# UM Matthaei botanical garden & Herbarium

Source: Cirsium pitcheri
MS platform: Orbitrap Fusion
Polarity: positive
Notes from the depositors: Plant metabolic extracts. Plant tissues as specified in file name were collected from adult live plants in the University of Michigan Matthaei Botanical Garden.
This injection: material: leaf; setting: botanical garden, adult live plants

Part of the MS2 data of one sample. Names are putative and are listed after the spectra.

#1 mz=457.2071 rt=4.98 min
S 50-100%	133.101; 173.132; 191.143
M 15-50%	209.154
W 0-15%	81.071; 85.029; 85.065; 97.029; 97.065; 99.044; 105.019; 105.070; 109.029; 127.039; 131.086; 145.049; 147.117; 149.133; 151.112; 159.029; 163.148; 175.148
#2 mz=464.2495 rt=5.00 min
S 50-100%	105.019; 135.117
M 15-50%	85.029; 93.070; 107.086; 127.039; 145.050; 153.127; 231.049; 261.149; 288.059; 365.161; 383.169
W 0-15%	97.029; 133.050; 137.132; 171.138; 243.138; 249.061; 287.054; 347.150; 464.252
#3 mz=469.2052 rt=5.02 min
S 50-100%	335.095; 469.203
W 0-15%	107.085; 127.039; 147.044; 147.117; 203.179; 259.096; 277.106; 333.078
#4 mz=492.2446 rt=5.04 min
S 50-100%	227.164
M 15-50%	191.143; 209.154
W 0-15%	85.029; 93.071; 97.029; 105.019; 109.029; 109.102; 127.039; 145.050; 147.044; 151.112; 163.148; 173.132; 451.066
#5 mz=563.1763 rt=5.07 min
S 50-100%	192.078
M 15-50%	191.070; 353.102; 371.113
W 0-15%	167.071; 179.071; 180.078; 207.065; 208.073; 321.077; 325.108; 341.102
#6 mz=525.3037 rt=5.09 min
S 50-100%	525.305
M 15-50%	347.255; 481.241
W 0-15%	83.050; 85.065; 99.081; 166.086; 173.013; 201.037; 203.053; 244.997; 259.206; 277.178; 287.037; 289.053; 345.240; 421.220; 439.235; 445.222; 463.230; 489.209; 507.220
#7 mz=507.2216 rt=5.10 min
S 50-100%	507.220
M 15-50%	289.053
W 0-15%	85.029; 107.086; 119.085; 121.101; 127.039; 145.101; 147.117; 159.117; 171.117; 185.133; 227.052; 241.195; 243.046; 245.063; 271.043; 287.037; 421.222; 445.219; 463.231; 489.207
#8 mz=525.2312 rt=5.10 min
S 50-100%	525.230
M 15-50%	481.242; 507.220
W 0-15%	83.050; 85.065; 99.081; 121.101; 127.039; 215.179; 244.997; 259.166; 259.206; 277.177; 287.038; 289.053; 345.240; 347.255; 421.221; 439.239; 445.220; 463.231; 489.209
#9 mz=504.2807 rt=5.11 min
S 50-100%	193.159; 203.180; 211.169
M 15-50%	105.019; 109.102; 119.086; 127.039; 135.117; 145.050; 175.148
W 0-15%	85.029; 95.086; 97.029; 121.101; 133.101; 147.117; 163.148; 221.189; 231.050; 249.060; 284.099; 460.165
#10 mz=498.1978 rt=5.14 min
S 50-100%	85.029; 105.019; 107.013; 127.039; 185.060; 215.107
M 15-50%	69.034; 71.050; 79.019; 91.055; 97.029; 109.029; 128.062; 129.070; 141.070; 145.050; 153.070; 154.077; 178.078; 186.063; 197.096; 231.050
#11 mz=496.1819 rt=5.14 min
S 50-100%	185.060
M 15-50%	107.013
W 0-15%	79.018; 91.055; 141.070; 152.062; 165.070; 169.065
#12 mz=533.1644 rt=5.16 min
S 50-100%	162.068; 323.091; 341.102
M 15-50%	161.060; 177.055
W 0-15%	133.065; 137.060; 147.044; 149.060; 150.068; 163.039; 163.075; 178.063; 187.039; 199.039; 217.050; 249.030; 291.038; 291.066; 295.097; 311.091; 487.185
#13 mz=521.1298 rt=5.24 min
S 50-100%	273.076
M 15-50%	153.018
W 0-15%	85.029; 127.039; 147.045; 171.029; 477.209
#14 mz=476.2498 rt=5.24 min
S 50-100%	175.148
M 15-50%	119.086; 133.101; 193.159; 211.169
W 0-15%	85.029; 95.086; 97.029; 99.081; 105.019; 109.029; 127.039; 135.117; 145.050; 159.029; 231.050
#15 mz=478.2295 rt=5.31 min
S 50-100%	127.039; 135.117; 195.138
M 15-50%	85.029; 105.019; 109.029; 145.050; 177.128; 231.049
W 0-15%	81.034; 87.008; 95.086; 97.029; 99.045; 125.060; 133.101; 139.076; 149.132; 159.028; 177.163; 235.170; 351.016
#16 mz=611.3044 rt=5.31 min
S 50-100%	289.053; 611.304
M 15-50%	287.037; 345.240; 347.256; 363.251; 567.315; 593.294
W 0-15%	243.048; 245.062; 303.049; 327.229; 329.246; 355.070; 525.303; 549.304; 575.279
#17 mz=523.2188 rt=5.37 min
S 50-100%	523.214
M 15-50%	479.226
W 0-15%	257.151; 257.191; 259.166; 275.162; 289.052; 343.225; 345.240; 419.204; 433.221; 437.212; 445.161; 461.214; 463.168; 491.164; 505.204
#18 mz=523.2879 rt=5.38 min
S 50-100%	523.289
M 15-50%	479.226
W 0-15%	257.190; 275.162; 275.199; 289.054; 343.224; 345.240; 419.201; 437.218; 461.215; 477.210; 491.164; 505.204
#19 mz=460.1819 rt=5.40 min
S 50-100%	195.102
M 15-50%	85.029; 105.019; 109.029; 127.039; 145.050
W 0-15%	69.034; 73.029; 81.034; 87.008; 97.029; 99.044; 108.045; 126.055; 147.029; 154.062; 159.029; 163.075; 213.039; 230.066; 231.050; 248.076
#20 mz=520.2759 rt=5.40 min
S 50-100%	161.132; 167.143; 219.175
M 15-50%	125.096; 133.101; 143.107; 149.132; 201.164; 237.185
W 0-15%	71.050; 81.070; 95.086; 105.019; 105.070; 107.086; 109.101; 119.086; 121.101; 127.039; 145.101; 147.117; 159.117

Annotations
1 (457.2071): Composition C22H33O10+; not identified further.
Peak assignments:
- 209.154 = C13H21O2+
- 191.143 = C13H19O+
- 173.132 = C13H17+
- 163.148 = C12H19+
- 159.029 = C6H7O5+
- 147.117 = C11H15+
- 145.049 = C6H9O4+
- 133.101 = C10H13+
- 131.086 = C10H11+
- 127.039 = C6H7O3+
- 109.029 = C6H5O2+
- 105.070 = C8H9+
- 105.019 = C3H5O4+
- 85.065 = C5H9O+
- 85.029 = C4H5O2+
2 (464.2495): Likely formula C21H34O10 ([M+NH4]+, ion C21H38NO10+). (p = 0.94).
Peak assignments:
- 464.252 = C21H38NO10+ (precursor)
- 383.169 = C19H27O8+ (C2H11NO2 lost)
- 365.161 = C19H25O7+ (C2H13NO3 lost)
- 347.150 = C19H23O6+
- 249.061 = C9H13O8+
- 243.138 = C16H19O2+
- 231.049 = C9H11O7+
- 171.138 = C10H19O2+
- 153.127 = C10H17O+
- 145.050 = C6H9O4+
- 137.132 = C10H17+
- 135.117 = C10H15+
- 133.050 = C5H9O4+
- 127.039 = C6H7O3+
- 107.086 = C8H11+
- 105.019 = C3H5O4+
- 97.029 = C5H5O2+
- 93.070 = C7H9+
- 85.029 = C4H5O2+
3 (469.2052): Likely formula C21H34O10 ([M+Na]+, ion C21H34NaO10+). Likely class: Prenol lipids. (p = 0.94).
Peak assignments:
- 469.203 = C21H34NaO10+ (precursor)
- 335.095 = C11H20NaO10+
- 333.078 = C11H18NaO10+
- 203.179 = C15H23+
- 147.117 = C11H15+
Ranked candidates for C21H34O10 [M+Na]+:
- CC1(C)C2CC=C(COC3OC(COC4OC(CO)C(O)C4O)C(O)C(O)C3O)C1C2 (6%)
- CC1(C)C2C=C(COC3OC(COC4OCC(O)(CO)C4O)C(O)C(O)C3O)CC1C2 (4%)
- other (90%)
4 (492.2446): Likely formula C22H34O11 ([M+NH4]+, ion C22H38NO11+). (p = 0.93).
Peak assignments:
- 227.164 = C13H23O3+
- 209.154 = C13H21O2+
- 191.143 = C13H19O+
- 127.039 = C6H7O3+
- 105.019 = C3H5O4+
- 85.029 = C4H5O2+
5 (563.1763): Likely formula C27H30O13 ([M+H]+, ion C27H31O13+). (p = 0.92).
Peak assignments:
- 371.113 = C20H19O7+
- 353.102 = C20H17O6+
- 341.102 = C19H17O6+
- 207.065 = C11H11O4+
- 192.078 = C11H12O3+•
- 191.070 = C11H11O3+
- 167.071 = C9H11O3+
6 (525.3037): Likely formula C26H46O9 ([M+Na]+, ion C26H46NaO9+). (p = 0.93).
Peak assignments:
- 525.305 = C26H46NaO9+ (precursor)
- 481.241 = C23H38NaO9+ (C3H8 lost)
- 421.220 = C21H34NaO7+
- 347.255 = C20H36NaO3+
- 345.240 = C20H34NaO3+
- 289.053 = C9H14NaO9+
- 287.037 = C9H12NaO9+
- 277.178 = C15H26NaO3+
- 259.206 = C18H27O+
- 203.053 = C6H12NaO6+
- 201.037 = C6H10NaO6+
- 99.081 = C6H11O+
- 85.065 = C5H9O+
- 83.050 = C5H7O+
7 (507.2216): Likely formula C24H36O10 ([M+Na]+, ion C24H36NaO10+). Likely class: Prenol lipids. (p = 0.95).
Peak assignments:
- 507.220 = C24H36NaO10+ (precursor)
- 463.231 = C23H36NaO8+ (CO2 lost)
- 445.219 = C23H34NaO7+ (CH2O3 lost)
- 289.053 = C9H14NaO9+
- 287.037 = C9H12NaO9+
- 271.043 = C9H12NaO8+
- 245.063 = C8H14NaO7+
- 241.195 = C18H25+
- 185.133 = C14H17+
- 159.117 = C12H15+
- 119.085 = C9H11+
- 107.086 = C8H11+
- 85.029 = C4H5O2+
8 (525.2312): Likely formula C24H38O11 ([M+Na]+, ion C24H38NaO11+). (p = 0.94).
Peak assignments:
- 525.230 = C24H38NaO11+ (precursor)
- 507.220 = C24H36NaO10+ (H2O lost)
- 481.242 = C23H38NaO9+ (CO2 lost)
- 463.231 = C23H36NaO8+ (CH2O3 lost)
- 445.220 = C23H34NaO7+ (CH4O4 lost)
- 347.255 = C20H36NaO3+
- 345.240 = C20H34NaO3+
- 289.053 = C9H14NaO9+
- 287.038 = C9H12NaO9+
- 277.177 = C15H26NaO3+
- 259.206 = C18H27O+
- 259.166 = C15H24NaO2+
- 215.179 = C16H23+
- 127.039 = C6H7O3+
- 99.081 = C6H11O+
- 85.065 = C5H9O+
- 83.050 = C5H7O+
9 (504.2807): Likely formula C24H38O10 ([M+NH4]+, ion C24H42NO10+).
Peak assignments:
- 284.099 = C9H18NO9+
- 249.060 = C9H13O8+
- 231.050 = C9H11O7+
- 221.189 = C15H25O+
- 211.169 = C13H23O2+
- 203.180 = C15H23+
- 193.159 = C13H21O+
- 175.148 = C13H19+
- 163.148 = C12H19+
- 147.117 = C11H15+
- 145.050 = C6H9O4+
- 135.117 = C10H15+
- 133.101 = C10H13+
- 127.039 = C6H7O3+
- 121.101 = C9H13+
- 119.086 = C9H11+
- 109.102 = C8H13+
- 105.019 = C3H5O4+
- 97.029 = C5H5O2+
- 95.086 = C7H11+
- 85.029 = C4H5O2+
10 (498.1978): Likely formula C23H28O11 ([M+NH4]+, ion C23H32NO11+). (p = 0.95).
Peak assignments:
- 231.050 = C9H11O7+
- 215.107 = C14H15O2+
- 197.096 = C14H13O+
- 185.060 = C12H9O2+
- 178.078 = C14H10+•
- 154.077 = C12H10+•
- 153.070 = C12H9+
- 145.050 = C6H9O4+
- 141.070 = C11H9+
- 129.070 = C10H9+
- 128.062 = C10H8+•
- 127.039 = C6H7O3+
- 109.029 = C6H5O2+
- 105.019 = C3H5O4+
- 97.029 = C5H5O2+
- 91.055 = C7H7+
- 85.029 = C4H5O2+
- 79.019 = C5H3O+
- 71.050 = C4H7O+
- 69.034 = C4H5O+
11 (496.1819): Likely formula C23H26O11 ([M+NH4]+, ion C23H30NO11+). Another ion of the same compound would help confirm this.
Peak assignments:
- 185.060 = C12H9O2+
- 141.070 = C11H9+
- 79.018 = C5H3O+
12 (533.1644): Likely formula C26H28O12 ([M+H]+, ion C26H29O12+).
Peak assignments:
- 341.102 = C19H17O6+
- 323.091 = C19H15O5+
- 311.091 = C18H15O5+
- 291.066 = C18H11O4+
- 177.055 = C10H9O3+
- 163.039 = C9H7O3+
- 162.068 = C10H10O2+•
- 161.060 = C10H9O2+
- 147.044 = C9H7O2+
- 137.060 = C8H9O2+
13 (521.1298): Composition C24H25O13+; not identified further. Likely class: Flavonoids.
Peak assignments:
- 273.076 = C15H13O5+
- 171.029 = C7H7O5+
- 153.018 = C7H5O4+
14 (476.2498): Likely formula C22H34O10 ([M+NH4]+, ion C22H38NO10+).
Peak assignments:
- 211.169 = C13H23O2+
- 193.159 = C13H21O+
- 175.148 = C13H19+
- 145.050 = C6H9O4+
- 135.117 = C10H15+
- 133.101 = C10H13+
- 127.039 = C6H7O3+
- 119.086 = C9H11+
- 105.019 = C3H5O4+
- 85.029 = C4H5O2+
Ranked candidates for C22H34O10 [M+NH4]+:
- CC1=CC(=O)CC(C)(C)C1CCC(C)OC1OC(COC(=O)CC(=O)O)C(O)C(O)C1O (38%)
- CC(=O)CCC1=C(C)CC(OC2OC(COC(=O)CC(=O)O)C(O)C(O)C2O)CC1(C)C (in silico) (4%)
- other (58%)
15 (478.2295): Likely formula C21H32O11 ([M+NH4]+, ion C21H36NO11+). (p = 0.98).
Peak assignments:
- 235.170 = C15H23O2+
- 231.049 = C9H11O7+
- 195.138 = C12H19O2+
- 177.163 = C13H21+
- 177.128 = C12H17O+
- 159.028 = C6H7O5+
- 149.132 = C11H17+
- 145.050 = C6H9O4+
- 139.076 = C8H11O2+
- 135.117 = C10H15+
- 133.101 = C10H13+
- 127.039 = C6H7O3+
- 125.060 = C7H9O2+
- 109.029 = C6H5O2+
- 105.019 = C3H5O4+
- 99.045 = C5H7O2+
- 97.029 = C5H5O2+
- 95.086 = C7H11+
- 87.008 = C3H3O3+
- 85.029 = C4H5O2+
- 81.034 = C5H5O+
Ranked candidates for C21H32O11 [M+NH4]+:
- CCC=CCC1C(CC(=O)O)CCC1OC1OC(COC(=O)CC(=O)O)C(O)C(O)C1O (in silico) (12%)
- other (88%)
16 (611.3044): Likely formula C29H48O12 ([M+Na]+, ion C29H48NaO12+). Likely class: Prenol lipids. (p = 0.97).
Peak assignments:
- 611.304 = C29H48NaO12+ (precursor)
- 593.294 = C29H46NaO11+ (H2O lost)
- 567.315 = C28H48NaO10+ (CO2 lost)
- 549.304 = C28H46NaO9+ (CH2O3 lost)
- 525.303 = C26H46NaO9+ (C3H2O3 lost)
- 363.251 = C20H36NaO4+
- 347.256 = C20H36NaO3+
- 345.240 = C20H34NaO3+
- 329.246 = C20H34NaO2+
- 327.229 = C20H32NaO2+
- 289.053 = C9H14NaO9+
- 287.037 = C9H12NaO9+
- 245.062 = C8H14NaO7+
- 243.048 = C8H12NaO7+
17 (523.2188): Likely formula C24H36O11 ([M+Na]+, ion C24H36NaO11+). (p = 0.96).
Peak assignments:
- 523.214 = C24H36NaO11+ (precursor)
- 505.204 = C24H34NaO10+ (H2O lost)
- 479.226 = C23H36NaO9+ (CO2 lost)
- 461.214 = C23H34NaO8+ (CH2O3 lost)
- 345.240 = C20H34NaO3+
- 343.225 = C20H32NaO3+
- 289.052 = C9H14NaO9+
- 275.162 = C15H24NaO3+
- 257.191 = C18H25O+
18 (523.2879): Likely formula C26H44O9 ([M+Na]+, ion C26H44NaO9+). (p = 0.96).
Peak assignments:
- 523.289 = C26H44NaO9+ (precursor)
- 479.226 = C23H36NaO9+ (C3H8 lost)
- 345.240 = C20H34NaO3+
- 343.224 = C20H32NaO3+
- 289.054 = C9H14NaO9+
- 275.162 = C15H24NaO3+
- 257.190 = C18H25O+
19 (460.1819): Likely formula C20H26O11 ([M+NH4]+, ion C20H30NO11+).
Peak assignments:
- 248.076 = C9H14NO7+
- 231.050 = C9H11O7+
- 195.102 = C11H15O3+
- 163.075 = C10H11O2+
- 159.029 = C6H7O5+
- 145.050 = C6H9O4+
- 127.039 = C6H7O3+
- 109.029 = C6H5O2+
- 105.019 = C3H5O4+
- 99.044 = C5H7O2+
- 97.029 = C5H5O2+
- 87.008 = C3H3O3+
- 85.029 = C4H5O2+
- 69.034 = C4H5O+
Ranked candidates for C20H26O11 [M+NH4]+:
- C=CCc1cc(OC)c(OC2OC(COC(=O)CC(=O)O)C(O)C(O)C2O)c(OC)c1 (in silico) (11%)
- other (89%)
20 (520.2759): Likely formula C24H38O11 ([M+NH4]+, ion C24H42NO11+). (p = 0.93).
Peak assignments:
- 237.185 = C15H25O2+
- 219.175 = C15H23O+
- 201.164 = C15H21+
- 167.143 = C11H19O+
- 161.132 = C12H17+
- 159.117 = C12H15+
- 149.132 = C11H17+
- 147.117 = C11H15+
- 145.101 = C11H13+
- 143.107 = C8H15O2+
- 133.101 = C10H13+
- 127.039 = C6H7O3+
- 125.096 = C8H13O+
- 121.101 = C9H13+
- 119.086 = C9H11+
- 109.101 = C8H13+
- 107.086 = C8H11+
- 105.070 = C8H9+
- 105.019 = C3H5O4+
- 95.086 = C7H11+
- 81.070 = C6H9+
- 71.050 = C4H7O+
